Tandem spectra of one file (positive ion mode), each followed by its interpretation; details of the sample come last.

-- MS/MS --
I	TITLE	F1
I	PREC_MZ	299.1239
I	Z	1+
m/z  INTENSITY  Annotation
187.1081  1.00  C8H15N2O3+
70.0654  0.94  C4H8N+
222.0761  0.62  C11H12NO4+
264.0866  0.49  C13H14NO5+
86.0965  0.32  C5H12N+
246.0762  0.30  C13H12NO4+
194.0815  0.28  C10H12NO3+
282.1122  0.27
221.0919  0.25  C11H13N2O3+
239.1027  0.18  C11H15N2O4+
236.0916  0.17  C12H14NO4+
87.0441  0.16  C4H7O2+
116.0709  0.15  C5H10NO2+
183.1494  0.15  C10H19N2O+
178.0866  0.15  C10H12NO2+
280.1658  0.15
84.0809  0.13  C5H10N+
89.0597  0.12  C4H9O2+
204.0654  0.11  C11H10NO3+
156.1385  0.11
211.1442  0.11  C11H19N2O2+
72.0810  0.09  C4H10N+
125.0712  0.09  C6H9N2O+
107.0605  0.08  C6H7N2+
140.0710  0.08  C7H10NO2+
203.0821  0.08  C11H11N2O2+
247.0791  0.07
196.0970  0.07  C10H14NO3+
Tentative composition C13H19N2O6+. It comes off at 0.9 min.
Candidates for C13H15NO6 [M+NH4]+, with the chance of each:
  O=C(O)CCc1cc(O)c2n(c1=O)C(C(=O)O)CCC2: 0.16
  something else: 0.84

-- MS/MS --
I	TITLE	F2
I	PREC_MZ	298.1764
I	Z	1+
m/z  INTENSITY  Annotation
280.1656  1.00  C14H22N3O3+
298.1767  0.80  C14H24N3O4+ precursor
187.1081  0.44  C8H15N2O3+
70.0654  0.29  C4H8N+
125.0712  0.28  C6H9N2O+
142.0978  0.25  C6H12N3O+
81.0449  0.22  C4H5N2+
124.0872  0.22  C6H10N3+
107.0605  0.17  C6H7N2+
281.1692  0.16
262.1550  0.13  C14H20N3O2+
86.0965  0.09  C5H12N+
95.0604  0.09  C5H7N2+
211.1446  0.06  C11H19N2O2+
183.1496  0.05  C10H19N2O+
240.0895  0.05
222.0762  0.04
84.0809  0.04
116.0709  0.03
150.0400  0.03
72.0811  0.02
264.0867  0.02
263.1586  0.02
140.0710  0.02
280.1183  0.02
143.1010  0.02
Ion C14H24N3O4+, likely [M+H]+ of C14H23N3O4; structure open. Class: Fatty Acyls. It comes off at 0.7 min.
Candidates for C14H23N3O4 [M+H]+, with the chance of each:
  O=C(O)CCCCCCC(=O)NC(CO)Cc1cnc[nH]1 (in silico): 0.20
  something else: 0.80

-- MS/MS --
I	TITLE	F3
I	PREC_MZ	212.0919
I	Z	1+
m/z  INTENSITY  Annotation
88.0757  1.00  C4H10NO+
212.0921  0.91  C10H14NO4+ precursor
125.0235  0.79  C6H5O3+
166.0500  0.73  C8H8NO3+
166.0863  0.68  C9H12NO2+
168.0656  0.61  C8H10NO3+
138.0552  0.61  C7H8NO2+
167.0703  0.60  C9H11O3+
194.0815  0.58  C10H12NO3+
193.9302  0.54
149.0600  0.43  C9H9O2+
124.0395  0.40  C6H6NO2+
196.0607  0.39  C9H10NO4+
196.0972  0.37
126.0551  0.35  C6H8NO2+
86.0965  0.34
120.0446  0.33  C7H6NO+
194.1180  0.31
72.0810  0.29  C4H10N+
168.1021  0.27  C9H14NO2+
98.0602  0.27  C5H8NO+
84.0809  0.25  C5H10N+
170.9144  0.24
70.0654  0.23  C4H8N+
111.0442  0.22  C6H7O2+
184.0609  0.21  C8H10NO4+
195.1227  0.21
185.1038  0.21
Ion C10H14NO4+, likely [M+H]+ of C10H13NO4; structure open. It comes off at 1.1 min.
Candidates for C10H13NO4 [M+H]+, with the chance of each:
  methyldopa, CC(N)(Cc1ccc(O)c(O)c1)C(=O)O: 0.16
  something else: 0.84

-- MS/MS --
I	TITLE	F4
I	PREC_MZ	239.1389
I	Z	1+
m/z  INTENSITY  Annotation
239.1388  1.00  C12H19N2O3+ precursor
134.0966  0.88  C9H12N+
193.1342  0.51  C11H17N2O+
89.0597  0.38
194.0817  0.36  C10H12NO3+
197.1287  0.32  C10H17N2O2+
222.0760  0.27
98.0601  0.23  C5H8NO+
58.0656  0.20  C3H8N+
193.9307  0.18
84.0808  0.17  C5H10N+
70.0654  0.17  C4H8N+
222.1236  0.17
222.1124  0.16  C12H16NO3+
221.0809  0.15
126.0552  0.15  C6H8NO2+
211.9406  0.14
133.0862  0.14
135.0999  0.13
111.0441  0.13  C6H7O2+
130.0863  0.12  C6H12NO2+
176.0706  0.12  C10H10NO2+
176.1076  0.12  C11H14NO+
194.1176  0.11  C11H16NO2+
192.1021  0.11  C11H14NO2+
221.1279  0.10  C12H17N2O2+
205.0972  0.09  C11H13N2O2+
177.1026  0.09  C10H13N2O+
Ion C12H19N2O3+, likely [M+NH4]+ of C12H15NO3; structure open. It comes off at 0.9 min.

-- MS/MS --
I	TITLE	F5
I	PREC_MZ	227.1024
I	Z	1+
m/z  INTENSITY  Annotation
70.0654  1.00  C4H8N+
116.0708  0.63  C5H10NO2+
84.0445  0.21  C4H6NO+
86.0965  0.15  C5H12N+
227.1022  0.07  C10H15N2O4+ precursor
181.0974  0.06  C9H13N2O2+
133.0322  0.04
200.1075  0.03
117.0741  0.03
209.0924  0.03  C10H13N2O3+
182.0817  0.02
126.0552  0.02
183.1496  0.02
Formula C10H14N2O4, ion [M+H]+. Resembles PyroGlu-Pro (O=C1CCC(C(=O)N2CCCC2C(=O)O)N1) but not peak for peak; possibly an isomer. Class: Carboxylic acids and derivatives. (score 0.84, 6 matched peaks). It comes off at 0.7 min.

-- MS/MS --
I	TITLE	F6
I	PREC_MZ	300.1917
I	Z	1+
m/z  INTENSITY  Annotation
70.0654  1.00  C4H8N+
229.1545  0.79  C11H21N2O3+
141.1025  0.50  C7H13N2O+
169.0971  0.35  C8H13N2O2+
86.0965  0.27  C5H12N+
300.1927  0.17  C14H26N3O4+ precursor
230.1582  0.11
116.0707  0.10  C5H10NO2+
187.1083  0.10  C8H15N2O3+
255.0862  0.08
84.0809  0.08  C5H10N+
283.1295  0.07
71.0687  0.07
207.0654  0.06
72.0811  0.06  C4H10N+
136.0619  0.06
257.1016  0.06
89.0597  0.06
128.0709  0.05
132.1024  0.05  C6H14NO2+
211.1078  0.04
284.0910  0.04
284.1138  0.04
255.1339  0.04
142.1060  0.04
184.0428  0.04
256.1173  0.03
156.1381  0.03
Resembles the [M+H]+ spectrum of diprotin A (CCC(C)C(N)C(=O)N1CCCC1C(=O)NC(C(=O)O)C(C)CC, m/z 342.2387); the precursor differs by -C3H6. Formula C14H25N3O4, [M+H]+. The formula is firmer than the structure. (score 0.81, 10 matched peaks). It comes off at 1.0 min.

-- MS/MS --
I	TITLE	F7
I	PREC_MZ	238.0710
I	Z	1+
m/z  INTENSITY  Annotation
192.0658  1.00  C10H10NO3+
192.1022  0.35
238.0710  0.29  C11H12NO5+ precursor
164.0706  0.14  C9H10NO2+
193.0694  0.11
220.0969  0.09
193.1056  0.04
160.0757  0.04
193.1340  0.03
174.0552  0.03
Ion C11H12NO5+, likely [M+H]+ of C11H11NO5; structure open. It comes off at 0.7 min.

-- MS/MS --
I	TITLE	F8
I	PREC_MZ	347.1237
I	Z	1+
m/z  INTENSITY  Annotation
167.0816  1.00  C8H11N2O2+
273.1234  0.31  C15H17N2O3+
347.1236  0.21  C17H19N2O6+ precursor
102.0915  0.11  C5H12NO+
168.0847  0.09
301.1188  0.09  C16H17N2O4+
256.0966  0.07  C15H14NO3+
139.0868  0.07  C7H11N2O+
274.1268  0.07
86.0965  0.06  C5H12N+
163.0388  0.05  C9H7O3+
72.0810  0.04  C4H10N+
216.0656  0.03
70.0654  0.03
136.0758  0.03
111.0919  0.03
258.1130  0.02
Ion C17H19N2O6+, likely [M+H]+ of C17H18N2O6; structure open. It comes off at 1.0 min.

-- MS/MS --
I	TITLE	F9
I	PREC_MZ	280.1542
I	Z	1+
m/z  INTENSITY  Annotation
280.1538  1.00  C15H22NO4+ precursor
136.0760  0.10  C8H10NO+
268.1292  0.09
98.0964  0.08  C6H12N+
84.0808  0.08  C5H10N+
70.0655  0.06  C4H8N+
149.0236  0.06  C8H5O3+
264.0977  0.06
81.0336  0.06  C5H5O+
153.0660  0.05
149.0836  0.05  C9H11NO+•
180.1017  0.05  C10H14NO2+
86.0965  0.04  C5H12N+
262.1445  0.04  C15H20NO3+
263.1398  0.04
234.1119  0.04  C13H16NO3+
80.0496  0.04  C5H6N+
262.1066  0.03
235.1435  0.03
116.0707  0.03  C5H10NO2+
263.1028  0.03
155.0819  0.03
234.1481  0.03  C14H20NO2+
264.0855  0.03
164.0703  0.03  C9H10NO2+
151.1233  0.03
120.0807  0.03  C8H10N+
152.0701  0.03  C8H10NO2+
Composition C15H22NO4+; not identified further. It comes off at 0.8 min.

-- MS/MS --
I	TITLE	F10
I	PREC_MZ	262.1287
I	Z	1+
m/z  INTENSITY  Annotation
70.0654  1.00  C4H8N+
81.0336  0.79  C5H5O+
132.1022  0.61  C6H14NO2+
86.0964  0.59  C5H12N+
197.1291  0.49
116.0708  0.49  C5H10NO2+
244.0968  0.48
84.0445  0.47  C4H6NO+
262.1286  0.44  C11H20NO6+ precursor
246.0620  0.42
201.0764  0.37  C9H13O5+
244.1182  0.34  C11H18NO5+
243.1345  0.32
216.1233  0.27  C10H18NO4+
111.0442  0.25  C6H7O2+
84.0809  0.24  C5H10N+
198.1132  0.24  C10H16NO3+
164.9301  0.23
216.1021  0.23
166.0864  0.22  C9H12NO2+
149.0597  0.21  C9H9O2+
144.0659  0.19  C6H10NO3+
246.1129  0.19
152.0709  0.18  C8H10NO2+
130.0500  0.18  C5H8NO3+
120.0811  0.18  C8H10N+
183.1018  0.16  C10H15O3+
198.0764  0.15  C9H12NO4+
Ion C11H20NO6+, likely [M+H]+ of C11H19NO6; structure open. Class: Carboxylic acids and derivatives. It comes off at 0.7 min.

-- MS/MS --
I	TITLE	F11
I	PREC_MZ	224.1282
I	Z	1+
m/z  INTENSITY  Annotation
178.1228  1.00  C11H16NO+
224.1283  0.86  C12H18NO3+ precursor
160.1121  0.75  C11H14N+
108.0445  0.33  C6H6NO+
155.9748  0.25
207.1132  0.24
126.0551  0.24  C6H8NO2+
178.0501  0.23
200.9727  0.21
206.1182  0.19  C12H16NO2+
120.0809  0.19  C8H10N+
206.0816  0.18
179.1182  0.18
152.0707  0.16  C8H10NO2+
165.1025  0.14
178.0864  0.14  C10H12NO2+
179.1264  0.13
84.0809  0.13  C5H10N+
101.0599  0.12  C5H9O2+
180.0657  0.12  C9H10NO3+
208.0971  0.11  C11H14NO3+
105.0700  0.11  C8H9+
141.9589  0.10
137.9646  0.10
136.0761  0.10  C8H10NO+
180.1021  0.10  C10H14NO2+
113.9638  0.09
161.1073  0.09
Composition C12H18NO3+; not identified further. Class: Carboxylic acids and derivatives. It comes off at 0.7 min.

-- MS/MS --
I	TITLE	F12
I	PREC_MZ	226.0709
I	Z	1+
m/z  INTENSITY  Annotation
180.0658  1.00  C9H10NO3+
152.0707  0.77  C8H10NO2+
181.0973  0.76
70.0654  0.74  C4H8N+
116.0708  0.73
226.0710  0.67  C10H12NO5+ precursor
84.0445  0.48  C4H6NO+
182.0814  0.34  C9H12NO3+
209.0825  0.30
167.0704  0.29  C9H11O3+
209.0921  0.29
125.0600  0.28  C7H9O2+
113.9639  0.27
136.0761  0.27  C8H10NO+
209.1285  0.26
153.0545  0.25  C8H9O3+
163.0756  0.24
208.0970  0.23
126.0552  0.23  C6H8NO2+
180.1022  0.22
203.0231  0.22
164.0705  0.21  C9H10NO2+
163.0867  0.19
85.0285  0.18  C4H5O2+
163.0389  0.17  C9H7O3+
181.0864  0.15
81.0336  0.15  C5H5O+
87.0441  0.15  C4H7O2+
Composition C10H12NO5+; not identified further. It comes off at 0.8 min.

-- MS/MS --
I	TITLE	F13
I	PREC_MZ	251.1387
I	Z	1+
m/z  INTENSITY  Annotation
251.1388  1.00  C13H19N2O3+ precursor
80.0496  0.63  C5H6N+
148.1123  0.19  C10H14N+
206.0814  0.16  C11H12NO3+
84.0809  0.08  C5H10N+
88.0394  0.08  C3H6NO2+
76.0396  0.07  C2H6NO2+
69.0702  0.06  C5H9+
234.1128  0.06  C13H16NO3+
206.1035  0.04
90.0549  0.04  C3H8NO2+
205.1333  0.04  C12H17N2O+
72.0811  0.04  C4H10N+
120.0809  0.04  C8H10N+
81.0529  0.04
207.1126  0.03  C11H15N2O2+
162.0548  0.03  C9H8NO2+
234.0759  0.03
126.0917  0.03  C7H12NO+
70.0654  0.03  C4H8N+
163.0753  0.03  C10H11O2+
163.0389  0.03  C9H7O3+
188.0709  0.02
145.0649  0.02
190.0498  0.02
144.1022  0.02
165.1020  0.02
166.0862  0.02
Composition C13H19N2O3+; not identified further. It comes off at 0.8 min.

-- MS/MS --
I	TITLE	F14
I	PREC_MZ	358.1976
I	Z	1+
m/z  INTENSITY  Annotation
70.0655  1.00  C4H8N+
86.0965  0.85  C5H12N+
132.1022  0.45  C6H14NO2+
181.0974  0.43  C9H13N2O2+
209.0926  0.33  C10H13N2O3+
116.0708  0.21  C5H10NO2+
84.0445  0.17  C4H6NO+
245.1131  0.16  C10H17N2O5+
229.1549  0.12  C11H21N2O3+
138.0555  0.12  C7H8NO2+
84.0808  0.11  C5H10N+
81.0338  0.10  C5H5O+
72.0810  0.10  C4H10N+
216.1228  0.10  C10H18NO4+
102.0551  0.10  C4H8NO2+
199.1807  0.09  C11H23N2O+
182.1009  0.07
200.1280  0.07  C10H18NO3+
129.1025  0.07  C6H13N2O+
215.1388  0.07  C10H19N2O3+
183.1488  0.07  C10H19N2O+
199.1085  0.07  C9H15N2O3+
221.0917  0.06
173.0927  0.06  C7H13N2O3+
185.8602  0.06
112.9596  0.05
354.4266  0.05
161.1908  0.05
Ion C16H28N3O6+, likely [M+H]+ of C16H27N3O6; structure open. It comes off at 1.1 min.
Candidates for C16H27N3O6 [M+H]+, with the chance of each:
  Glu-Pro-Ile, CCC(C)C(NC(=O)C1CCCN1C(=O)C(N)CCC(=O)O)C(=O)O: 0.15
  Glu-Pro-Leu, CC(C)CC(NC(=O)C1CCCN1C(=O)C(N)CCC(=O)O)C(=O)O: 0.08
  Glu-Ile-Pro, CCC(C)C(NC(=O)C(N)CCC(=O)O)C(=O)N1CCCC1C(=O)O: 0.06
  something else: 0.71

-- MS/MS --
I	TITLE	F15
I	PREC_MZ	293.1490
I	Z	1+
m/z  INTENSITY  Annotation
293.1491  1.00  C15H21N2O4+ precursor
114.0551  0.39  C5H8NO2+
70.0654  0.26  C4H8N+
96.0444  0.24  C5H6NO+
116.0707  0.23  C5H10NO2+
81.0336  0.20  C5H5O+
84.0808  0.07  C5H10N+
83.0492  0.07  C5H7O+
86.0602  0.07  C4H8NO+
130.0866  0.06  C6H12NO2+
152.1071  0.05  C9H14NO+
210.1124  0.04  C11H16NO3+
150.0912  0.03  C9H12NO+
72.0809  0.03  C4H10N+
115.0584  0.03
276.1224  0.02  C15H18NO4+
198.1125  0.02  C10H16NO3+
126.0550  0.02  C6H8NO2+
86.0964  0.02  C5H12N+
140.1070  0.02  C8H14NO+
55.0547  0.02  C4H7+
128.0820  0.02
85.0648  0.02  C5H9O+
276.0860  0.02
120.0808  0.02
248.0918  0.02
139.0392  0.01
249.1596  0.01
Formula C15H20N2O4 ([M+H]+), rings plus double bonds: 7. No structure assigned. It comes off at 0.8 min.

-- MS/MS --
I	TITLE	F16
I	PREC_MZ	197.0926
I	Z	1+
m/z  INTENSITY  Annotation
179.0817  1.00  C9H11N2O2+
197.0926  0.45  C9H13N2O3+ precursor
161.0709  0.23  C9H9N2O+
149.0711  0.19  C8H9N2O+
152.0708  0.16  C8H10NO2+
132.0446  0.16  C8H6NO+
70.0654  0.14  C4H8N+
151.0867  0.14  C8H11N2O+
153.1023  0.11  C8H13N2O+
180.1021  0.09
180.0849  0.09
180.0658  0.09  C9H10NO3+
174.9849  0.07
133.0764  0.07  C8H9N2+
178.0864  0.06
121.0762  0.06  C7H9N2+
180.0479  0.06
151.0753  0.06
158.0029  0.06
182.0449  0.06
167.0817  0.05  C8H11N2O2+
110.0602  0.05  C6H8NO+
140.0458  0.05
84.0446  0.05  C4H6NO+
153.0912  0.05
138.0553  0.05  C7H8NO2+
150.0551  0.04  C8H8NO2+
136.0758  0.04  C8H10NO+
Composition C9H13N2O3+; not identified further. It comes off at 0.9 min.

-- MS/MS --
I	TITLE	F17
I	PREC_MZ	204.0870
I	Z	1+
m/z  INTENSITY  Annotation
116.0708  1.00  C5H10NO2+
162.0761  0.60  C6H12NO4+
88.0394  0.47  C3H6NO2+
158.0448  0.21  C6H8NO4+
130.0501  0.17  C5H8NO3+
116.0344  0.16  C4H6NO3+
70.0290  0.09  C3H4NO+
158.0812  0.09  C7H12NO3+
86.0966  0.09  C5H12N+
74.0239  0.06  C2H4NO2+
169.0861  0.06
117.0742  0.05
163.0795  0.05
138.0552  0.05  C7H8NO2+
109.0650  0.04  C7H9O+
169.0497  0.04
186.1130  0.04
74.0603  0.04
60.0449  0.03
120.0809  0.03
126.0551  0.03
84.0445  0.03
178.0499  0.03
204.0876  0.03  C8H14NO5+ precursor
154.0864  0.03
97.0648  0.03
84.9598  0.03
69.0702  0.03
Composition C8H14NO5+; not identified further. Class: Carboxylic acids and derivatives. It comes off at 0.9 min.

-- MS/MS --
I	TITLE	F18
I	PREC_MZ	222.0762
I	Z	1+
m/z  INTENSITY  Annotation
120.0810  1.00  C8H10N+
166.0864  0.57  C9H12NO2+
222.0761  0.41  C11H12NO4+ precursor
176.0708  0.27  C10H10NO2+
148.0759  0.22  C9H10NO+
177.1024  0.16
109.0285  0.14  C6H5O2+
194.0816  0.10  C10H12NO3+
84.0445  0.08  C4H6NO+
155.9749  0.08
200.9727  0.07
177.0745  0.05
206.0816  0.05
137.9644  0.04
204.0654  0.04
109.0524  0.04
177.9567  0.03
121.0844  0.03
134.0602  0.03
93.0336  0.03
131.0495  0.03
68.0497  0.03
204.1023  0.03
113.9639  0.03
156.9827  0.03
121.0650  0.03
110.0602  0.03
122.0604  0.03
Composition C11H12NO4+; not identified further. It comes off at 0.9 min.

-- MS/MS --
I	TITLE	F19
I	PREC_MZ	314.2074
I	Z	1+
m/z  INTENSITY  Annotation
314.2073  1.00  C15H28N3O4+ precursor
110.0714  0.31  C5H8N3+
70.0654  0.26  C4H8N+
116.0708  0.20  C5H10NO2+
268.2020  0.18  C14H26N3O2+
156.0767  0.16  C6H10N3O2+
215.1389  0.15  C10H19N2O3+
157.0971  0.15  C7H13N2O2+
229.1547  0.12  C11H21N2O3+
72.0811  0.11  C4H10N+
84.0809  0.10  C5H10N+
185.0925  0.08  C8H13N2O3+
86.0964  0.08  C5H12N+
95.0604  0.07  C5H7N2+
171.1491  0.06  C9H19N2O+
173.1285  0.05  C8H17N2O2+
186.0917  0.03  C12H12NO+
149.0602  0.03  C9H9O2+
123.0443  0.03  C7H7O2+
112.0868  0.03  C5H10N3+
199.1444  0.03  C10H19N2O2+
269.2054  0.03
228.1587  0.03  C12H22NO3+
240.1025  0.03
287.7377  0.03
114.0913  0.03  C6H12NO+
201.1231  0.02  C9H17N2O3+
81.0336  0.02  C5H5O+
Ion C15H28N3O4+, likely [M+H]+ of C15H27N3O4; structure open. It comes off at 1.0 min.
Candidates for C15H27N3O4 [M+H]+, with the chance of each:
  Val-Val-Pro, CC(C)C(N)C(=O)NC(C(=O)N1CCCC1C(=O)O)C(C)C: 0.16
  something else: 0.84

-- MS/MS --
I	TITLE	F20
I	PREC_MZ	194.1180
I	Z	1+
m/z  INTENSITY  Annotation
194.1181  1.00  C11H16NO2+ precursor
148.1123  0.83  C10H14N+
89.0597  0.16
188.9249  0.16
170.9732  0.13
172.9525  0.10
170.9140  0.10
178.0864  0.10  C10H12NO2+
150.0550  0.09  C8H8NO2+
80.0497  0.09  C5H6N+
149.1158  0.08
135.0443  0.06  C8H7O2+
131.0496  0.06  C9H7O+
133.0762  0.06
133.0287  0.06
149.0599  0.06  C9H9O2+
154.9419  0.05
150.0914  0.05  C9H12NO+
149.9617  0.05
142.9786  0.05
107.0494  0.04  C7H7O+
165.0548  0.04
133.0864  0.04
70.0655  0.04  C4H8N+
153.0548  0.04
176.0708  0.04
138.0666  0.04
95.0604  0.04
Ion C11H16NO2+, likely [M+H]+ of C11H15NO2; structure open. Class: Carboxylic acids and derivatives. It comes off at 0.7 min.
Candidates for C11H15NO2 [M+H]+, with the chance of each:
  N,N-Dimethyl-phenylalanine, CN(C)C(Cc1ccccc1)C(=O)O: 0.27
  something else: 0.73

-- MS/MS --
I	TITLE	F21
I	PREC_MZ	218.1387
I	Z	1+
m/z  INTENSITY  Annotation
154.1227  1.00  C9H16NO+
172.1333  0.91  C9H18NO2+
158.0811  0.28  C7H12NO3+
84.0445  0.26  C4H6NO+
72.0811  0.20  C4H10N+
137.0600  0.19  C8H9O2+
109.1013  0.14  C8H13+
120.0810  0.13  C8H10N+
56.0500  0.12  C3H6N+
102.0552  0.12  C4H8NO2+
172.9523  0.11
218.1380  0.11  C10H20NO4+ precursor
155.1262  0.11
74.0603  0.09  C3H8NO+
69.0702  0.09  C5H9+
200.1286  0.08  C10H18NO3+
137.0965  0.08  C9H13O+
183.0655  0.08
174.0760  0.08  C7H12NO4+
173.1370  0.07
86.0965  0.07  C5H12N+
60.0449  0.06  C2H6NO+
114.0916  0.06  C6H12NO+
128.0709  0.05  C6H10NO2+
144.0658  0.05  C6H10NO3+
156.0657  0.05  C7H10NO3+
87.0443  0.05  C4H7O2+
81.0336  0.05  C5H5O+
Composition C10H20NO4+; not identified further. Class: Carboxylic acids and derivatives. It comes off at 1.2 min.

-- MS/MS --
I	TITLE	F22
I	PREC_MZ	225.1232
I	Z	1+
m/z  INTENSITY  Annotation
207.1130  1.00  C11H15N2O2+
161.1073  0.36  C10H13N2+
225.1230  0.27  C11H17N2O3+ precursor
180.0658  0.13  C9H10NO3+
203.0230  0.12
208.1166  0.09
208.0972  0.08  C11H14NO3+
70.0654  0.07  C4H8N+
85.0285  0.06  C4H5O2+
180.1020  0.05  C10H14NO2+
113.9638  0.05
179.0705  0.05  C10H11O3+
197.0927  0.05  C9H13N2O3+
152.0707  0.05  C8H10NO2+
84.0445  0.04  C4H6NO+
165.0548  0.04
181.0975  0.04
151.0868  0.04
90.9766  0.04
145.0500  0.04
116.0707  0.03
150.0549  0.03
185.0125  0.03
209.0920  0.03
209.0815  0.03
207.0659  0.03
110.0602  0.03
55.0547  0.03
Ion C11H17N2O3+, likely [M+H]+ of C11H16N2O3; structure open. It comes off at 0.9 min.
